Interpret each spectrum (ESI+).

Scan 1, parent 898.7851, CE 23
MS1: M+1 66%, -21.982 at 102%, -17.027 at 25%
109.101 : 3
257.974 : 3
261.222 : 3
263.238 : 4
518.865 : 3
599.502 : 71 (C39H67O4+)
600.505 : 12
601.518 : 100 (C39H69O4+)
602.522 : 5
603.530 : 12
ID: Ion C57H104NO6+, likely [M+NH4]+ of C57H100O6; structure open. Class: Glycerolipids. Eluted at 1146 s.

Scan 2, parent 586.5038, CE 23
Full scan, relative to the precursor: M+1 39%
89.060 : 100
92.047 : 24
133.086 : 93
177.112 : 35
202.078 : 94
228.968 : 25
243.233 : 23
397.332 : 91 (C24H45O4+ (loss of C10H23NO2))
425.362 : 98 (C26H49O4+ (loss of C8H19NO2))
569.426 : 50
ID: The ion is C34H68NO6+. Eluted at 1167 s.

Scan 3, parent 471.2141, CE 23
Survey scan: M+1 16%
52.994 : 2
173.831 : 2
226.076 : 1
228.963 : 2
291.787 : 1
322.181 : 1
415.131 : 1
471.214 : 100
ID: Unknown. Eluted at 1179 s.

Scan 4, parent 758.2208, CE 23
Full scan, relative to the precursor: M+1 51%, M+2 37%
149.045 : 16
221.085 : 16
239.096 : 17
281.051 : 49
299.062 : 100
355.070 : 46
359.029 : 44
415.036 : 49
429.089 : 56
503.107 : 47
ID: Unknown. Eluted at 1231 s.

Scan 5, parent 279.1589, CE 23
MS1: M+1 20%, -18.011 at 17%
92.903 : 17
116.128 : 17
124.883 : 15
149.023 : 100 (C8H5O3+ (loss of C8H18O))
167.034 : 20 (C8H7O4+ (loss of C8H16))
178.017 : 18
198.025 : 16
ID: Ion C16H23O4+, likely [M+H]+ of C16H22O4; structure open. Class: Benzene and substituted derivatives. Eluted at 1258 s.
Chance of each structure for C16H22O4 [M+H]+: 0.30 Diisobutyl phthalate, CC(C)COC(=O)c1ccccc1C(=O)OCC(C)C; 0.05 Octyl hydrogen phthalate, CCCCCCCCOC(=O)c1ccccc1C(=O)O; 0.04 Dibutyl phthalate, CCCCOC(=O)c1ccccc1C(=O)OCCCC; 0.03 2-Methyl butyl propyl phthalate, CCCOC(=O)c1ccccc1C(=O)OCC(C)CC; 0.58 not listed

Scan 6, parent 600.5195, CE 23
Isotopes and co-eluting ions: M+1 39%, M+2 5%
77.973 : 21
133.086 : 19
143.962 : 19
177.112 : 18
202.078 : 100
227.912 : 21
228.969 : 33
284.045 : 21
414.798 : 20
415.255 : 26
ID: No annotation. Eluted at 1260 s.

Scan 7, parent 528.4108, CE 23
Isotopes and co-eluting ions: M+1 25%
89.060 : 90 (C4H9O2+)
133.086 : 97 (C6H13O3+)
177.112 : 53 (C8H17O4+)
228.960 : 56
228.975 : 40
266.175 : 61 (C15H24NO3+)
273.243 : 24 (C16H33O3+)
371.227 : 41 (C16H35O9+ (loss of C10H23N))
432.725 : 24
511.384 : 100 (C26H55O9+ (loss of NH3))
ID: The ion is C26H58NO9+. Eluted at 1262 s.

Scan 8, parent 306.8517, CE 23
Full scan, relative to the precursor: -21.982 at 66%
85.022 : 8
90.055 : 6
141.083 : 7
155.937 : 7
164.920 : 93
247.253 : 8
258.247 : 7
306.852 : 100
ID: Unassigned. Eluted at 1340 s.

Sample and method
Organism: Homo sapiens
Instrument: Thermo Orbitrap Exploris 240
Study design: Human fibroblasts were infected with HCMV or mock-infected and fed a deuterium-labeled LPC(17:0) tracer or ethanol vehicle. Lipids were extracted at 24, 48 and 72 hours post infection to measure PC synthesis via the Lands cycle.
Treatment: mock infection
Strain: HFF-hTERT fibroblasts
Material: cultured fibroblast cells
Time: 72 hours post infection
Run details: infection status: Uninfected
Data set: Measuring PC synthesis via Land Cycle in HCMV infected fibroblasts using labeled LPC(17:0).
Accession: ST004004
